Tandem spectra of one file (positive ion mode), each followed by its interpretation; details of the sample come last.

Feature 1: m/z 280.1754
intense (50-100%)	227.1281 [C12H19O4+ (loss of 2 H2O + NH3)], 245.1385 [C12H21O5+ (loss of H2O + NH3)], 189.1121 [C9H17O4+ (loss of C3H9NO2)]
moderate (15-50%)	125.0963 [C8H13O+ (loss of C4H13NO5)], 171.1016 [C9H15O3+ (loss of C3H11NO3)], 97.1012 [C7H13+ (loss of C5H13NO6)], 149.0234
faint (0-15%)	83.0857 [C6H11+ (loss of C6H15NO6)], 107.0854 [C8H11+ (loss of C4H15NO6)], 90.9766, 81.0700 [C6H9+ (loss of C6H17NO6)], 82.9451, 67.0547 [C5H7+], 190.1157, 55.0547 [C4H7+], 121.9855, 140.0304, 73.9044, 50.9962
ID: Likely formula C12H22O6 ([M+NH4]+, ion C12H26NO6+). Estimated probability 0.96. Elutes at 165 s.

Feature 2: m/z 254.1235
intense (50-100%)	85.0286 [C4H5O2+ (loss of C5H15NO5)], 91.0390 [C3H7O3+ (loss of C6H13NO4)], 145.0496 [C6H9O4+ (loss of C3H11NO3)], 97.0285 [C5H5O2+ (loss of C4H15NO5)]
moderate (15-50%)	61.0289 [C2H5O2+ (loss of C7H15NO5)], 127.0390 [C6H7O3+ (loss of C3H13NO4)], 163.0602 [C6H11O5+ (loss of C3H9NO2)], 73.0287 [C3H5O2+ (loss of C6H15NO5)], 99.0441 [C5H7O2+ (loss of C4H13NO5)]
faint (0-15%)	111.0441 [C6H7O2+ (loss of C3H13NO5)], 81.0337 [C5H5O+ (loss of C4H15NO6)], 155.9451, 75.0444 [C3H7O2+ (loss of C6H13NO5)], 71.9872
ID: Likely formula C9H16O7 ([M+NH4]+, ion C9H20NO7+). Estimated probability 0.96. Elutes at 496 s.
Structure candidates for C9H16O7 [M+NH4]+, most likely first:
CC(=O)COC1OC(CO)C(O)C(O)C1O: 0.14
2-(hydroxymethyl)-6-(oxiran-2-ylmethoxy)oxane-3,4,5-triol, OCC1OC(OCC2CO2)C(O)C(O)C1O: 0.08
COC1COC2C(O1)OC(CO)C(O)C2O: 0.03
not listed: 0.75

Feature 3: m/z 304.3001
intense (50-100%)	304.3001 [precursor], 91.0543 [C7H7+]
moderate (15-50%)	212.2374 [C14H30N+ (loss of C7H8)], 58.0656 [C3H8N+], 90.9767
faint (0-15%)	213.2409, 92.0577
ID: Benzododecinium, CCCCCCCCCCCC[N+](C)(C)Cc1ccccc1 or a close isomer (C21H38N, [M]+). Class: Benzene and substituted derivatives. Estimated probability 0.94. Elutes at 293 s.
Structure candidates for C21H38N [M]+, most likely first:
Benzododecinium, CCCCCCCCCCCC[N+](C)(C)Cc1ccccc1: 0.94
not listed: 0.06

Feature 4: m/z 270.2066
intense (50-100%)	225.1487 [C13H21O3+ (loss of C2H7N)]
moderate (15-50%)	226.1521
faint (0-15%)	195.1379 [C12H19O2+ (loss of C3H9NO)], 255.1591, 95.0856 [C7H11+ (loss of C8H17NO3)]
ID: Best ion formula, uncertain: C15H28NO3+. Estimated probability 0.83. Elutes at 244 s.

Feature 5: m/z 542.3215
intense (50-100%)	184.0734, 146.9818 [C2H5NaO4P+]
moderate (15-50%)	86.0966 [C5H12N+], 337.2737 [C21H37O3+], 483.2480 [C23H41NaO7P+ (loss of C3H9N)]
faint (0-15%)	81.0701 [C6H9+], 542.3217 [precursor], 95.0855 [C7H11+], 125.0000, 338.2769, 67.0546 [C5H7+]
ID: The ion is C26H50NNaO7P+. Class: Glycerophospholipids. Estimated probability 0.98. Elutes at 289 s.

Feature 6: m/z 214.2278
intense (50-100%)	100.1121 [C6H14N+ (loss of C6H14N2)]
moderate (15-50%)	169.1700 [C10H21N2+ (loss of C2H7N)], 72.0810 [C4H10N+ (loss of C8H18N2)], 214.2277 [precursor], 70.0655 [C4H8N+ (loss of C8H20N2)]
faint (0-15%)	126.1276 [C8H16N+ (loss of C4H12N2)], 98.0964 [C6H12N+ (loss of C6H16N2)], 143.1542 [C8H19N2+ (loss of C4H9N)], 141.1385 [C8H17N2+ (loss of C4H11N)], 101.1155, 95.0855 [C7H11+ (loss of C5H17N3)], 170.1733
ID: Likely formula C12H27N3 ([M+H]+, ion C12H28N3+). Estimated probability 0.95. Elutes at 490 s.

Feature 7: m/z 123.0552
intense (50-100%)	123.0554 [precursor]
faint (0-15%)	80.0497 [C5H6N+ (loss of HNCO)], 112.0394, 96.0444 [C5H6NO+ (loss of HCN)], 106.0288 [C6H4NO+ (loss of NH3)], 68.0498 [C4H6N+ (loss of C2HNO)], 111.0556, 107.0606, 81.0531
ID: Likely formula C6H6N2O ([M+H]+, ion C6H7N2O+). Class: Pyridines and derivatives. Estimated probability 0.95. Elutes at 20 s.
Structure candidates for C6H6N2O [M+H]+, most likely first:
Nicotinamide, NC(=O)c1cccnc1: 0.38
2-methanimidoylpyridin-3-ol, N=Cc1ncccc1O: 0.14
4H-pyrrolo[1,2-e][1,2,5]oxadiazine, C1=NOc2cccn2C1: 0.08
2-(methylideneamino)pyridin-3-ol, C=Nc1ncccc1O: 0.05
6-methanimidoylpyridin-3-ol, N=Cc1ccc(O)cn1: 0.05
not listed: 0.30

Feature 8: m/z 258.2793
intense (50-100%)	258.2792 [precursor]
moderate (15-50%)	58.0656 [C3H8N+]
faint (0-15%)	232.1082, 189.1636, 62.0605 [C2H8NO+ (loss of C14H28)], 108.0443, 222.7819, 168.8177, 71.0858 [C5H11+ (loss of C11H25NO)], 126.1148, 159.8638, 93.0908, 69.0701 [C5H9+ (loss of C11H27NO)], 107.0858
ID: The ion is C16H36NO+. Estimated probability 0.91. Elutes at 289 s.

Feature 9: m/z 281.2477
intense (50-100%)	69.0703 [C5H9+], 97.1013 [C7H13+ (loss of C11H20O2)], 83.0857 [C6H11+ (loss of C12H22O2)], 81.0701 [C6H9+]
moderate (15-50%)	95.0856 [C7H11+ (loss of C11H22O2)], 245.2268 [C18H29+ (loss of 2 H2O)], 111.1170 [C8H15+ (loss of C10H18O2)], 55.0548 [C4H7+], 109.1013 [C8H13+ (loss of C10H20O2)], 57.0704 [C4H9+], 263.2371 [C18H31O+ (loss of H2O)], 147.1168 [C11H15+ (loss of C7H18O2)], 133.1013 [C10H13+ (loss of C8H20O2)], 135.1167 [C10H15+ (loss of C8H18O2)], 119.0856 [C9H11+ (loss of C9H22O2)], 71.0859 [C5H11+], 121.1012 [C9H13+ (loss of C9H20O2)], 107.0855 [C8H11+ (loss of C10H22O2)], 123.1169 [C9H15+ (loss of C9H18O2)], 161.1325, 93.0700 [C7H9+ (loss of C11H24O2)], 149.1325 [C11H17+ (loss of C7H16O2)], 67.0546 [C5H7+], 105.0699 [C8H9+ (loss of C10H24O2)]
faint (0-15%)	163.1481 [C12H19+ (loss of C6H14O2)], 246.2298, 264.2408, 189.1639, 85.1014 [C6H13+ (loss of C12H20O2)], 165.1272 [C11H17O+ (loss of C7H16O)], 175.1483, 137.0964 [C9H13O+ (loss of C9H20O)], 151.1118 [C10H15O+ (loss of C8H18O)], 179.1428 [C12H19O+ (loss of C6H14O)], 91.8900, 125.1324 [C9H17+ (loss of C9H16O2)]
ID: The ion is C18H33O2+. Class: Fatty Acyls. Estimated probability 1.00. Elutes at 388 s.

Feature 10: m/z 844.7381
intense (50-100%)	74.0967 [C4H12N+], 95.0856 [C7H11+], 81.0701 [C6H9+], 67.0546 [C5H7+]
moderate (15-50%)	57.0704 [C4H9+], 109.1013 [C8H13+], 69.0703 [C5H9+], 71.0859 [C5H11+], 83.0857 [C6H11+], 93.0700 [C7H9+], 123.1168 [C9H15+], 121.1012 [C9H13+], 547.4712, 55.0548 [C4H7+], 107.0856 [C8H11+]
faint (0-15%)	97.1012 [C7H13+], 79.0545 [C6H7+], 135.1169 [C10H15+], 85.1014 [C6H13+], 75.1001, 549.4882 [C35H65O4+], 149.1329 [C11H17+], 137.1324 [C10H17+], 105.0699 [C8H9+], 263.2370 [C18H31O+], 133.1010 [C10H13+], 147.1170 [C11H15+], 119.0856 [C9H11+], 91.0543 [C7H7+], 548.4762, 163.1485 [C12H19+], 97.0649 [C6H9O+], 161.1327 [C12H17+], 111.1169 [C8H15+], 261.2218 [C18H29O+], 285.2426 [C17H33O3+]
ID: The ion is C51H99NNaO6+. This ion alone may not settle the call. Estimated probability 0.92. Elutes at 442 s.

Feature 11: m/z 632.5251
intense (50-100%)	337.2740 [C21H37O3+], 335.2582 [C21H35O3+], 81.0701 [C6H9+], 95.0856 [C7H11+], 67.0546 [C5H7+]
moderate (15-50%)	109.1013 [C8H13+], 93.0700 [C7H9+], 121.1012 [C9H13+], 107.0855 [C8H11+], 69.0703 [C5H9+], 135.1169 [C10H15+], 261.2216 [C18H29O+], 336.2617, 338.2777, 83.0857 [C6H11+], 133.1013 [C10H13+], 149.1325 [C11H17+], 147.1169 [C11H15+], 79.0545 [C6H7+], 119.0857 [C9H11+]
faint (0-15%)	105.0700 [C8H9+], 173.1325 [C13H17+], 161.1323 [C12H17+], 55.0547 [C4H7+], 97.1013 [C7H13+], 123.1168 [C9H15+], 163.1483 [C12H19+], 57.0341 [C3H5O+], 145.1013 [C11H13+], 243.2108 [C18H27+], 91.0544 [C7H7+], 317.2484 [C21H33O2+], 137.1324 [C10H17+], 189.1640 [C14H21+], 159.1170 [C12H15+], 57.0704 [C4H9+]
ID: [M+NH4]+ of DG 18:2_18:3, C39H66O5 (rule-based lipid annotation). Elutes at 492 s.

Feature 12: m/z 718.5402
intense (50-100%)	184.0734 [C5H15NO4P+]
moderate (15-50%)	81.0701 [C6H9+], 95.0856 [C7H11+], 109.1013 [C8H13+], 83.0857 [C6H11+], 69.0702 [C5H9+], 57.0704 [C4H9+]
faint (0-15%)	577.5195 [C37H69O4+ (loss of C2H8NO4P)], 71.0858 [C5H11+], 85.1013 [C6H13+], 97.1013 [C7H13+], 67.0546 [C5H7+], 55.0547 [C4H7+], 121.1010 [C9H13+], 135.1168 [C10H15+], 111.1170 [C8H15+], 86.0965 [C5H12N+], 123.1168 [C9H15+], 578.5237, 124.9998 [C2H6O4P+], 107.0856 [C8H11+], 110.1046, 265.2535 [C18H33O+], 313.2738 [C19H37O3+], 282.2794 [C18H36NO+]
ID: The ion is C39H77NO8P+. Class: Glycerophospholipids. Estimated probability 1.00. Elutes at 388 s.

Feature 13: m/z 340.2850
intense (50-100%)	168.1748 [C11H22N+ (loss of C9H16O3)], 198.1489 [C11H20NO2+ (loss of C9H18O)]
moderate (15-50%)	340.2849 [precursor], 70.0655 [C4H8N+], 95.0856 [C7H11+], 60.0449 [C2H6NO+], 81.0701 [C6H9+], 180.1383 [C11H18NO+ (loss of C9H20O2)], 199.1524, 69.0702 [C5H9+]
faint (0-15%)	84.0445 [C4H6NO+], 67.0547 [C5H7+], 109.1012 [C8H13+], 169.1786, 97.1012 [C7H13+], 322.2739 [C20H36NO2+ (loss of H2O)], 280.2649, 83.0858 [C6H11+], 57.0704 [C4H9+], 162.1277 [C11H16N+ (loss of C9H22O3)], 123.1166 [C9H15+], 135.1167 [C10H15+], 96.0807 [C6H10N+], 55.0548 [C4H7+], 86.0967 [C5H12N+], 111.1171 [C8H15+], 58.0292 [C2H4NO+], 246.9255
ID: The ion is C20H38NO3+. Estimated probability 0.99. Elutes at 414 s.

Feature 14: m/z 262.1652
intense (50-100%)	227.1279 [C12H19O4+ (loss of H2O + NH3)], 191.1067 [C12H15O2+ (loss of H9NO3)]
moderate (15-50%)	181.1225 [C11H17O2+ (loss of CH7NO3)], 209.1174 [C12H17O3+ (loss of 2 H2O + NH3)], 163.1119 [C11H15O+ (loss of CH9NO4)], 111.0441 [C6H7O2+ (loss of C6H17NO3)]
faint (0-15%)	153.1276 [C10H17O+ (loss of C2H7NO4)], 109.1012 [C8H13+ (loss of C4H11NO5)], 228.1314, 192.1101, 200.2008, 135.1169 [C10H15+ (loss of C2H9NO5)], 173.0962 [C12H13O+ (loss of H11NO4)], 198.1488 [C11H20NO2+ (loss of CH2O2 + H2O)], 67.0546 [C5H7+ (loss of C7H17NO5)], 147.1170 [C11H15+ (loss of CH9NO5)], 205.0816, 83.0857 [C6H11+ (loss of C6H13NO5)], 111.0805 [C7H11O+ (loss of C5H13NO4)], 145.1013 [C11H13+ (loss of CH11NO5)], 182.1254, 81.0700 [C6H9+ (loss of C6H15NO5)], 107.0855 [C8H11+ (loss of C4H13NO5)], 108.0443, 83.0493 [C5H7O+ (loss of C7H17NO4)], 80.9479, 99.0442 [C5H7O2+ (loss of C7H17NO3)], 169.8809, 133.1014 [C10H13+ (loss of C2H11NO5)], 95.0854 [C7H11+ (loss of C5H13NO5)], 163.0792
ID: Likely formula C12H20O5 ([M+NH4]+, ion C12H24NO5+). Estimated probability 0.97. Elutes at 183 s.
Structure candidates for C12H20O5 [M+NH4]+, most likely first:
4-Oxododecanedioic acid, O=C(O)CCCCCCCC(=O)CCC(=O)O: 0.30
6-Oxododecanedioic acid, O=C(O)CCCCCC(=O)CCCCC(=O)O: 0.04
not listed: 0.66

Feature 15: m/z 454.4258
intense (50-100%)	264.2688 [C18H34N+ (loss of C10H22O3)]
moderate (15-50%)	265.2722
faint (0-15%)	252.2686 [C17H34N+], 133.0860, 89.0599, 282.2797 [C18H36NO+ (loss of C10H20O2)], 95.0856 [C7H11+], 81.0700 [C6H9+]
ID: Level 3: Cer 28:1;O2 | C28H55NO3 | [M+H]+. Elutes at 434 s.

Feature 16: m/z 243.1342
intense (50-100%)	86.0965 [C5H12N+ (loss of C6H7NO4)], 84.0445 [C4H6NO+ (loss of C7H13NO3)], 197.1286 [C10H17N2O2+ (loss of CH2O2)]
moderate (15-50%)	132.1020 [C6H14NO2+ (loss of C5H5NO2)], 74.0967 [C4H12N+ (loss of C7H7NO4)], 167.1067 [C10H15O2+ (loss of CH4N2O2)], 227.0851
faint (0-15%)	121.1013 [C9H13+ (loss of C2H6N2O4)], 129.0658 [C5H9N2O2+ (loss of C6H10O2)], 225.1234 [C11H17N2O3+ (loss of H2O)], 243.1339 [precursor], 169.0860 [C9H13O3+ (loss of C2H6N2O)], 123.0804 [C8H11O+ (loss of C3H8N2O3)], 225.1596, 109.0649 [C7H9O+ (loss of C4H10N2O3)], 81.0701 [C6H9+ (loss of C5H10N2O4)], 209.1173, 125.0599 [C7H9O2+ (loss of C4H10N2O2)], 58.0656 [C3H8N+ (loss of C8H11NO4)], 101.0599 [C5H9O2+ (loss of C6H10N2O2)], 149.0963 [C10H13O+ (loss of CH6N2O3)], 111.0441 [C6H7O2+ (loss of C5H12N2O2)], 69.0702 [C5H9+ (loss of C6H10N2O4)], 113.0596 [C6H9O2+ (loss of C5H10N2O2)], 165.0910 [C10H13O2+ (loss of CH6N2O2)], 145.1014, 97.0648 [C6H9O+ (loss of C5H10N2O3)], 170.1173 [C9H16NO2+ (loss of C2H3NO2)], 57.0704 [C4H9+ (loss of C7H10N2O4)], 81.0337 [C5H5O+ (loss of C6H14N2O3)], 93.0700 [C7H9+ (loss of C4H10N2O4)], 226.1801, 141.1023 [C7H13N2O+ (loss of C4H6O3)], 85.0647 [C5H9O+ (loss of C6H10N2O3)], 70.0654 [C4H8N+ (loss of C7H11NO4)], 141.0658 [C6H9N2O2+ (loss of C5H10O2)]
ID: Likely formula C11H18N2O4 ([M+H]+, ion C11H19N2O4+). Class: Carboxylic acids and derivatives. Estimated probability 0.85. Elutes at 78 s.
Structure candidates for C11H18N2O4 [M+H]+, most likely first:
Pyroglutamylleucine, CC(C)CC(NC(=O)C1CCC(=O)N1)C(=O)O: 0.13
CC(C)CC1NC(=O)C(CCC(=O)O)NC1=O: 0.03
not listed: 0.84

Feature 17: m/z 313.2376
intense (50-100%)	295.2270 [C18H31O3+ (loss of H2O)], 149.0599 [C9H9O2+ (loss of C9H24O2)], 277.2166 [C18H29O2+ (loss of 2 H2O)], 57.0704 [C4H9+], 71.0859 [C5H11+], 95.0856 [C7H11+]
moderate (15-50%)	141.1278 [C9H17O+ (loss of C9H16O3)], 290.1055, 109.1012 [C8H13+], 81.0701 [C6H9+], 99.0805 [C6H11O+], 118.9674, 83.0858 [C6H11+], 64.9778, 97.1012 [C7H13+], 67.0546 [C5H7+], 107.0855 [C8H11+], 278.2197, 69.0703 [C5H9+], 135.1168 [C10H15+ (loss of C8H18O4)], 112.0757, 90.9767, 279.2319, 161.1324 [C12H17+ (loss of C6H16O4)], 296.2304, 85.1014 [C6H13+], 151.1117 [C10H15O+ (loss of C8H18O3)], 169.1224 [C10H17O2+ (loss of C8H16O2)], 141.9962, 160.9905, 93.0700 [C7H9+], 176.9855, 133.1015 [C10H13+ (loss of C8H20O4)], 55.0547 [C4H7+]
faint (0-15%)	163.1121 [C11H15O+ (loss of C7H18O3)], 191.0015
ID: Likely formula C18H32O4 ([M+H]+, ion C18H33O4+). Estimated probability 0.86. Elutes at 295 s.

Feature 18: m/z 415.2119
intense (50-100%)	133.0649 [C9H9O+], 119.0856 [C9H11+]
moderate (15-50%)	59.0608, 135.0805 [C9H11O+], 90.9767
faint (0-15%)	150.0551, 113.0598 [C6H9O2+], 120.0888, 134.0682, 107.0857 [C8H11+], 164.0707, 151.0755 [C9H11O2+], 123.0805 [C8H11O+], 147.0655 [C6H11O4+], 106.0651, 80.9481, 157.1011 [C12H13+], 129.0546 [C6H9O3+]
ID: Likely formula C24H30O6 ([M+H]+, ion C24H31O6+). Estimated probability 0.91. Elutes at 299 s.
Structure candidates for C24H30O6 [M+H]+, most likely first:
Dimethyldibenzylidene sorbitol, Cc1ccc(C2OC3COC(c4ccc(C)c(C)c4)OC3C(C(O)CO)O2)cc1C: 0.17
Cc1ccc(C2OCC(C3OC(c4ccc(C)c(C)c4)OC3C(O)CO)O2)cc1C: 0.05
CCc1ccc(C2OC3COC(c4ccc(CC)cc4)OC3C(C(O)CO)O2)cc1: 0.04
Cc1cc(C)cc(C2OC3COC(c4cc(C)cc(C)c4)OC3C(C(O)CO)O2)c1: 0.04
Cc1ccc(C2OC3COC(c4ccc(C)cc4C)OC3C(C(O)CO)O2)c(C)c1: 0.03
not listed: 0.67

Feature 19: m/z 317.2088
intense (50-100%)	317.2089 [precursor]
faint (0-15%)	129.0548 [C6H9O3+ (loss of C12H21Na)], 81.0701 [C6H9+], 69.0702 [C5H9+], 298.8280, 113.0599 [C6H9O2+], 304.1964, 68.0662, 115.8835, 86.9018
ID: The ion is C18H30NaO3+. This ion alone may not settle the call. Estimated probability 0.97. Elutes at 321 s.

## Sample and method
Organism or sample type: Homo sapiens
Mass spectrometer: Q Exactive
Material: human milk
MassIVE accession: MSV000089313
